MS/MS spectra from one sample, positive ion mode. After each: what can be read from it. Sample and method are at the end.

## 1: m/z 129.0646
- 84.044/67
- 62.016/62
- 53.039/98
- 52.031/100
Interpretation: The ion is C5H9N2O2+. Estimated probability 0.90. RT 8.1 min. Energy setting: 20.
Assigned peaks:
  84.044: C4H6NO+ loss of CH3NO

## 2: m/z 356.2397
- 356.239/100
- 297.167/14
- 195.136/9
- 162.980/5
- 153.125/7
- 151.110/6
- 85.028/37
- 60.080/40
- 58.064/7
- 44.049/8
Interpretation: Level 3: CAR 12:2;O | C19H33NO5 | [M+H]+. The places of the oxygens and of any double bond are not determined. RT 8.2 min. Energy setting: 20.
Assigned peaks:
  44.049: C2H6N+
  58.064: C3H8N+
  60.080: C3H10N+
  85.028: C4H5O2+
  151.110: C10H15O+
  195.136: C12H19O2+ loss of C7H15NO3
  297.167: C16H25O5+ loss of C3H9N
  356.239: C19H34NO5+ precursor

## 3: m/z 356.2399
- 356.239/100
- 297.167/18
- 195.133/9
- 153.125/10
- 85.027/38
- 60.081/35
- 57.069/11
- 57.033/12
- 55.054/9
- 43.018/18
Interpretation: acylcarnitine; CAR 12:2;O; C19H33NO5; [M+H]+. Only the carbons, unsaturation and extra oxygens of the chain are known. RT 8.2 min. Energy setting: 20.
Assigned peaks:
  43.018: C2H3O+
  55.054: C4H7+
  57.033: C3H5O+
  57.069: C4H9+
  60.081: C3H10N+
  85.027: C4H5O2+
  297.167: C16H25O5+ loss of C3H9N
  356.239: C19H34NO5+ precursor

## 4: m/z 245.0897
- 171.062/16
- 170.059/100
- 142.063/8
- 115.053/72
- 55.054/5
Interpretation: Likely formula C13H12N2O3 ([M+H]+, ion C13H13N2O3+). Class: Carboxylic acids and derivatives. Estimated probability 0.97. RT 8.4 min. Energy setting: 20.
Assigned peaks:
  55.054: C4H7+ loss of C9H6N2O3
  115.053: C9H7+ loss of C4H6N2O3
  142.063: C10H8N+ loss of C3H5NO3
  170.059: C11H8NO+ loss of C2H5NO2
Structure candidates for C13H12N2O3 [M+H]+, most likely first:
  Indolyl-3-acryloylglycine, O=C(O)CNC(=O)C=Cc1c[nH]c2ccccc12: 0.30
  2-[3-(1H-indol-2-yl)prop-2-enoylamino]acetic acid, O=C(O)CNC(=O)C=Cc1cc2ccccc2[nH]1: 0.18
  something else: 0.52

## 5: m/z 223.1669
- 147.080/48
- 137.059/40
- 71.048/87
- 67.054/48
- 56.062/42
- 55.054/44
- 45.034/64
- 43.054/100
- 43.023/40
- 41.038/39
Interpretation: The ion is C14H23O2+. Estimated probability 0.90. RT 8.4 min. Energy setting: 20.
Assigned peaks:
  41.038: C3H5+ loss of C11H18O2
  43.054: C3H7+ loss of C11H16O2
  45.034: C2H5O+ loss of C12H18O
  55.054: C4H7+ loss of C10H16O2
  67.054: C5H7+ loss of C9H16O2
  71.048: C4H7O+ loss of C10H16O
  137.059: C8H9O2+ loss of C6H14

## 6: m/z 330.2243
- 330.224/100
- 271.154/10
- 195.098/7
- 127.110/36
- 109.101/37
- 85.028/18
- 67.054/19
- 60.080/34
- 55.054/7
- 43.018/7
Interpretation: Lipid: CAR 10:1;O (C17H31NO5, [M+H]+). RT 8.1 min. Energy setting: 20.
Assigned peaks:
  43.018: C2H3O+
  55.054: C4H7+
  60.080: C3H10N+
  67.054: C5H7+
  85.028: C4H5O2+
  109.101: C8H13+
  127.110: C8H15O+
  330.224: C17H32NO5+ precursor

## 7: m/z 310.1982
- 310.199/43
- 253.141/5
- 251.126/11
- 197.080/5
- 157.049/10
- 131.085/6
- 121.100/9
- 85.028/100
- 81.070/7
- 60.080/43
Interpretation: Fragments are those of a acylcarnitine. Mass fits CAR 10:3, C17H27NO4, as [M+H]+. RT 8.3 min. Energy setting: 20.
Assigned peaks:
  60.080: C3H10N+
  81.070: C6H9+
  85.028: C4H5O2+
  121.100: C9H13+ loss of C8H15NO4
  131.085: C10H11+ loss of C7H17NO4
  157.049: C7H9O4+ loss of C10H19N
  197.080: C10H13O4+ loss of C7H15N
  251.126: C14H19O4+ loss of C3H9N
  253.141: C14H21O4+ loss of C3H7N
  310.199: C17H28NO4+ precursor

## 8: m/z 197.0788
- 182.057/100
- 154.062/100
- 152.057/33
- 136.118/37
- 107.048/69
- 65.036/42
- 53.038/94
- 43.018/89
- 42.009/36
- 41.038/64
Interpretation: The ion is C10H13O4+. Estimated probability 0.99. RT 8.3 min. Energy setting: 20.
Assigned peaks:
  41.038: C3H5+ loss of C7H8O4
  43.018: C2H3O+ loss of C8H10O3
  53.038: C4H5+ loss of C6H8O4
  107.048: C7H7O+ loss of C3H6O3
  154.062: C8H10O3+•
  182.057: C9H10O4+•
Structure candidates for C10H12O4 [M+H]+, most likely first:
  Cantharidin, CC12C(=O)OC(=O)C1(C)C1CCC2O1: 0.24
  2,6-dimethoxy-3,5-dimethylcyclohexa-2,5-diene-1,4-dione, COC1=C(C)C(=O)C(C)=C(OC)C1=O: 0.05
  p-Benzoquinone, 2,5-dimethoxy-3,6-dimethyl-, COC1=C(C)C(=O)C(OC)=C(C)C1=O: 0.04
  something else: 0.67

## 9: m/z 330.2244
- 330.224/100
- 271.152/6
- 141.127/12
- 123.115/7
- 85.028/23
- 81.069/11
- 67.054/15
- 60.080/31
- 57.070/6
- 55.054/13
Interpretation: CAR 10:1;O, C17H31NO5, [M+H]+; acylcarnitine by its class-specific fragments. RT 8.4 min. Energy setting: 20.
Assigned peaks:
  55.054: C4H7+
  57.070: C4H9+
  60.080: C3H10N+
  67.054: C5H7+
  81.069: C6H9+
  85.028: C4H5O2+
  123.115: C9H15+
  141.127: C9H17O+ loss of C8H15NO4
  271.152: C14H23O5+ loss of C3H9N
  330.224: C17H32NO5+ precursor

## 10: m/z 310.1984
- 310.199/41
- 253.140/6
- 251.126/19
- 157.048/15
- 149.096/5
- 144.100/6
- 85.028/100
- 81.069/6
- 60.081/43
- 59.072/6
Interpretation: Lipid: CAR 10:3 (C17H27NO4, [M+H]+). Double-bond position and branching are not determined. RT 8.3 min. Energy setting: 20.
Assigned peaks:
  60.081: C3H10N+
  81.069: C6H9+
  85.028: C4H5O2+
  144.100: C7H14NO2+ loss of C10H14O2
  149.096: C10H13O+ loss of C7H15NO3
  157.048: C7H9O4+ loss of C10H19N
  251.126: C14H19O4+ loss of C3H9N
  310.199: C17H28NO4+ precursor

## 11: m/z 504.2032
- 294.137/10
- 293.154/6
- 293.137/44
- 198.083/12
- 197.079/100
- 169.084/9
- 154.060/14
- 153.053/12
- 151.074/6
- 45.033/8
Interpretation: Likely formula C22H30O12 ([M+NH4]+, ion C22H34NO12+). Estimated probability 0.92. RT 8.3 min. Energy setting: 20.
Assigned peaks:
  45.033: C2H5O+
  151.074: C9H11O2+
  153.053: C8H9O3+
  154.060: C8H10O3+•
  169.084: C9H13O3+
  197.079: C10H13O4+
  293.137: C16H21O5+

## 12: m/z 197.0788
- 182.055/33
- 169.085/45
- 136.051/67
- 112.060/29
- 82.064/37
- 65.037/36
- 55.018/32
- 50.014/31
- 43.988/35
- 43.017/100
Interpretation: The ion is C10H13O4+. Estimated probability 0.99. RT 8.2 min. Energy setting: 20.
Assigned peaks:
  43.017: C2H3O+ loss of C8H10O3
  50.014: C4H2+•
  55.018: C3H3O+ loss of C7H10O3
  65.037: C5H5+ loss of C5H8O4
  136.051: C8H8O2+•
  169.085: C9H13O3+ loss of CO
  182.055: C9H10O4+•
Structure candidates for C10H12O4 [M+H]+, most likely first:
  Cantharidin, CC12C(=O)OC(=O)C1(C)C1CCC2O1: 0.20
  Simple Pyrone 3, COc1cc(=O)oc(C2(C)CO2)c1C: 0.04
  COc1cc(O)c(C)c(=O)cc1OC: 0.04
  3,4-dimethoxyphenylacetic acid, COc1ccc(CC(=O)O)cc1OC: 0.03
  something else: 0.69

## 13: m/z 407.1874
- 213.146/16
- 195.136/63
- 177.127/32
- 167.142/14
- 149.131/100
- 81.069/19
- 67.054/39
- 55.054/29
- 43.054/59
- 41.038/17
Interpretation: Likely formula C18H30O10 ([M+H]+, ion C18H31O10+). Estimated probability 0.91. RT 8.4 min. Energy setting: 20.
Assigned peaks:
  41.038: C3H5+
  43.054: C3H7+
  55.054: C4H7+
  67.054: C5H7+
  81.069: C6H9+
  149.131: C11H17+
  167.142: C11H19O+
  177.127: C12H17O+
  195.136: C12H19O2+
  213.146: C12H21O3+ loss of C6H10O7

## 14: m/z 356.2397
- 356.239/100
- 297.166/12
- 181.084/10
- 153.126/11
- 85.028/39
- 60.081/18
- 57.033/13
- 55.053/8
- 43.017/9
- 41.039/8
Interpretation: acylcarnitine; CAR 12:2;O; C19H33NO5; [M+H]+. RT 8.2 min. Energy setting: 20.
Assigned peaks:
  41.039: C3H5+
  43.017: C2H3O+
  57.033: C3H5O+
  60.081: C3H10N+
  85.028: C4H5O2+
  153.126: C10H17O+
  181.084: C10H13O3+ loss of C9H21NO2
  356.239: C19H34NO5+ precursor

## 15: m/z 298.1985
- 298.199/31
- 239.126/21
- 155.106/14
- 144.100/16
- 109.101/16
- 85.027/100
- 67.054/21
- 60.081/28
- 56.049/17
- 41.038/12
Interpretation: [M+H]+ of CAR 9:2, C16H27NO4 (rule-based lipid annotation). Double-bond position and branching are not determined. RT 8.2 min. Energy setting: 20.
Assigned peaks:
  41.038: C3H5+
  56.049: C3H6N+
  60.081: C3H10N+
  67.054: C5H7+
  85.027: C4H5O2+
  144.100: C7H14NO2+ loss of C9H14O2
  155.106: C9H15O2+ loss of C7H13NO2
  239.126: C13H19O4+ loss of C3H9N
  298.199: C16H28NO4+ precursor

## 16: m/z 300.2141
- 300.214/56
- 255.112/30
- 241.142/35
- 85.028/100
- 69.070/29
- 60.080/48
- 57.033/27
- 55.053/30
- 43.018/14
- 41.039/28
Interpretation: Fragments are those of a acylcarnitine. Mass fits CAR 9:1, C16H29NO4, as [M+H]+. RT 8.3 min. Energy setting: 20.
Assigned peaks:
  41.039: C3H5+
  43.018: C2H3O+
  55.053: C4H7+
  57.033: C3H5O+
  60.080: C3H10N+
  69.070: C5H9+
  85.028: C4H5O2+
  241.142: C13H21O4+ loss of C3H9N
  300.214: C16H30NO4+ precursor

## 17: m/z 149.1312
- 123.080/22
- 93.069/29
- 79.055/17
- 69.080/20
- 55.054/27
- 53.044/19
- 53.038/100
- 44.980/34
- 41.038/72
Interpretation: The ion is C11H17+. Estimated probability 0.95. RT 8.3 min. Energy setting: 20.
Assigned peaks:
  41.038: C3H5+ loss of C8H12
  53.038: C4H5+ loss of C7H12
  55.054: C4H7+ loss of C7H10
  93.069: C7H9+ loss of C4H8

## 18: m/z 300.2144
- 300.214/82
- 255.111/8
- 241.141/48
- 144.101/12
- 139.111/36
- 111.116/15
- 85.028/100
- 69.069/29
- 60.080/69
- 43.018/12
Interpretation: Level 3: CAR 9:1 | C16H29NO4 | [M+H]+. The chain is known only by its carbons and double bonds. RT 8.3 min. Energy setting: 20.
Assigned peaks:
  43.018: C2H3O+
  60.080: C3H10N+
  69.069: C5H9+
  85.028: C4H5O2+
  111.116: C8H15+ loss of C8H15NO4
  139.111: C9H15O+ loss of C7H15NO3
  144.101: C7H14NO2+ loss of C9H16O2
  241.141: C13H21O4+ loss of C3H9N
  300.214: C16H30NO4+ precursor

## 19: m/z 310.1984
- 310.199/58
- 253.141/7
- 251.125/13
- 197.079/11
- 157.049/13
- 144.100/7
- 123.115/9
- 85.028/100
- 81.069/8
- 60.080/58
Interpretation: acylcarnitine; CAR 10:3; C17H27NO4; [M+H]+. Double-bond position and branching are not determined. RT 8.3 min. Energy setting: 20.
Assigned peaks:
  60.080: C3H10N+
  81.069: C6H9+
  85.028: C4H5O2+
  123.115: C9H15+ loss of C8H13NO4
  144.100: C7H14NO2+ loss of C10H14O2
  157.049: C7H9O4+ loss of C10H19N
  197.079: C10H13O4+ loss of C7H15N
  251.125: C14H19O4+ loss of C3H9N
  253.141: C14H21O4+ loss of C3H7N
  310.199: C17H28NO4+ precursor

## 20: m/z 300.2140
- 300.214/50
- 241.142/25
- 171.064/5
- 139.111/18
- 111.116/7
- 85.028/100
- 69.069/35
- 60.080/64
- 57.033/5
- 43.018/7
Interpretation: [M+H]+ of CAR 9:1, C16H29NO4 (rule-based lipid annotation). Double-bond position and branching are not determined. RT 8.3 min. Energy setting: 20.
Assigned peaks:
  43.018: C2H3O+
  57.033: C3H5O+
  60.080: C3H10N+
  69.069: C5H9+
  85.028: C4H5O2+
  111.116: C8H15+ loss of C8H15NO4
  139.111: C9H15O+ loss of C7H15NO3
  171.064: C8H11O4+ loss of C8H19N
  241.142: C13H21O4+ loss of C3H9N
  300.214: C16H30NO4+ precursor

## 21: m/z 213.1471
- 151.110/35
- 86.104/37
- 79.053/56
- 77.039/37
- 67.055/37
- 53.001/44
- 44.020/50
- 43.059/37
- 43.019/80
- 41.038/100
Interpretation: The ion is C12H21O3+. This ion alone may not settle the call. Estimated probability 0.95. RT 8.3 min. Energy setting: 20.
Assigned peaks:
  41.038: C3H5+ loss of C9H16O3
  43.019: C2H3O+ loss of C10H18O2
  53.001: C3HO+ loss of C9H20O2
  67.055: C5H7+ loss of C7H14O3
  79.053: C6H7+ loss of C6H14O3
  151.110: C10H15O+ loss of C2H6O2

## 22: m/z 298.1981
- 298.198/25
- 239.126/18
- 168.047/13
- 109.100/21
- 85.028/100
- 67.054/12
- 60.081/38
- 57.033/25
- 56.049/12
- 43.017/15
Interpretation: acylcarnitine; CAR 9:2; C16H27NO4; [M+H]+. The chain is known only by its carbons and double bonds. RT 8.2 min. Energy setting: 20.
Assigned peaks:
  43.017: C2H3O+
  56.049: C3H6N+
  57.033: C3H5O+
  60.081: C3H10N+
  67.054: C5H7+
  85.028: C4H5O2+
  109.100: C8H13+ loss of C8H15NO4
  239.126: C13H19O4+ loss of C3H9N
  298.198: C16H28NO4+ precursor

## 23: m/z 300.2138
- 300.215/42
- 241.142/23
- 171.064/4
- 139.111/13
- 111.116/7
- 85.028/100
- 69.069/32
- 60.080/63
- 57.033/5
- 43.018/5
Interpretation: Fragments are those of a acylcarnitine. Mass fits CAR 9:1, C16H29NO4, as [M+H]+. The chain is known only by its carbons and double bonds. RT 8.4 min. Energy setting: 20.
Assigned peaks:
  43.018: C2H3O+
  57.033: C3H5O+
  60.080: C3H10N+
  69.069: C5H9+
  85.028: C4H5O2+
  111.116: C8H15+ loss of C8H15NO4
  139.111: C9H15O+ loss of C7H15NO3
  171.064: C8H11O4+ loss of C8H19N
  241.142: C13H21O4+ loss of C3H9N
  300.215: C16H30NO4+ precursor

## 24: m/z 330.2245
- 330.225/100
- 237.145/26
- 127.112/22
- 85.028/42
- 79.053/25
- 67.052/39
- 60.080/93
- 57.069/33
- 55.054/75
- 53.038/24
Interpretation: acylcarnitine; CAR 10:1;O; C17H31NO5; [M+H]+. The places of the oxygens and of any double bond are not determined. RT 8.3 min. Energy setting: 20.
Assigned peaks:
  53.038: C4H5+
  55.054: C4H7+
  57.069: C4H9+
  60.080: C3H10N+
  79.053: C6H7+
  85.028: C4H5O2+
  127.112: C8H15O+
  330.225: C17H32NO5+ precursor

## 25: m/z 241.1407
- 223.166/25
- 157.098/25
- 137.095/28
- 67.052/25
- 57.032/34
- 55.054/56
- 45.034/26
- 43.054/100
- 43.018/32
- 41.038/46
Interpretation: The ion is C13H21O4+. May be an in-source fragment. Estimated probability 0.98. RT 8.3 min. Energy setting: 20.
Assigned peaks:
  41.038: C3H5+
  43.018: C2H3O+ loss of C11H18O3
  43.054: C3H7+ loss of C10H14O4
  45.034: C2H5O+ loss of C11H16O3
  55.054: C4H7+ loss of C9H14O4
  57.032: C3H5O+ loss of C10H16O3
  137.095: C9H13O+ loss of C4H8O3

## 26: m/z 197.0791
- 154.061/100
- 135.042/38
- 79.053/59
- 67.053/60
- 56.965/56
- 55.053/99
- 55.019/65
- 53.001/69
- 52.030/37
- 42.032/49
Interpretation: The ion is C10H13O4+. Estimated probability 0.98. RT 8.3 min. Energy setting: 20.
Assigned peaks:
  53.001: C3HO+ loss of C7H12O3
  55.053: C4H7+ loss of C6H6O4
  67.053: C5H7+ loss of C5H6O4
  79.053: C6H7+ loss of C4H6O4
  135.042: C8H7O2+ loss of C2H6O2
  154.061: C8H10O3+•

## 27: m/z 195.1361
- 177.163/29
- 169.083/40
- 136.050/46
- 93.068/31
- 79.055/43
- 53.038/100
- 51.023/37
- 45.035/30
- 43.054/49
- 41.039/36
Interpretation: The ion is C12H19O2+. Estimated probability 0.99. RT 8.3 min. Energy setting: 20.
Assigned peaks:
  41.039: C3H5+ loss of C9H14O2
  43.054: C3H7+ loss of C9H12O2
  51.023: C4H3+ loss of C8H16O2
  53.038: C4H5+ loss of C8H14O2
  79.055: C6H7+ loss of C6H12O2

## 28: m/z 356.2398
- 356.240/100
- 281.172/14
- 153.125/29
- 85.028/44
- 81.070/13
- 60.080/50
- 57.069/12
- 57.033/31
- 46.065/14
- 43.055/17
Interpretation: CAR 12:2;O, C19H33NO5, [M+H]+; acylcarnitine by its class-specific fragments. The places of the oxygens and of any double bond are not determined. RT 8.2 min. Energy setting: 20.
Assigned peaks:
  46.065: C2H8N+
  57.033: C3H5O+
  57.069: C4H9+
  60.080: C3H10N+
  81.070: C6H9+
  85.028: C4H5O2+
  281.172: C16H25O4+ loss of C3H9NO
  356.240: C19H34NO5+ precursor

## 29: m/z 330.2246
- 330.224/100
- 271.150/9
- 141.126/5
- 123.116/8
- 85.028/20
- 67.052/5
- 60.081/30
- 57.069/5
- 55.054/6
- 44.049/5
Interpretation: Fragments are those of a acylcarnitine. Mass fits CAR 10:1;O, C17H31NO5, as [M+H]+. Only the carbons, unsaturation and extra oxygens of the chain are known. RT 8.4 min. Energy setting: 20.
Assigned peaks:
  44.049: C2H6N+
  55.054: C4H7+
  57.069: C4H9+
  60.081: C3H10N+
  85.028: C4H5O2+
  123.116: C9H15+
  141.126: C9H17O+ loss of C8H15NO4
  330.224: C17H32NO5+ precursor

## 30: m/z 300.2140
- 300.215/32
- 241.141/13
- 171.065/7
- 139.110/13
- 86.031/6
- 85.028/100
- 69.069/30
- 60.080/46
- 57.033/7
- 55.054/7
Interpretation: Level 3: CAR 9:1 | C16H29NO4 | [M+H]+. RT 8.3 min. Energy setting: 20.
Assigned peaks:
  55.054: C4H7+
  57.033: C3H5O+
  60.080: C3H10N+
  69.069: C5H9+
  85.028: C4H5O2+
  139.110: C9H15O+ loss of C7H15NO3
  241.141: C13H21O4+ loss of C3H9N
  300.215: C16H30NO4+ precursor

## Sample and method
Species: Homo sapiens
MS platform: Bruker TIMS tof MS
This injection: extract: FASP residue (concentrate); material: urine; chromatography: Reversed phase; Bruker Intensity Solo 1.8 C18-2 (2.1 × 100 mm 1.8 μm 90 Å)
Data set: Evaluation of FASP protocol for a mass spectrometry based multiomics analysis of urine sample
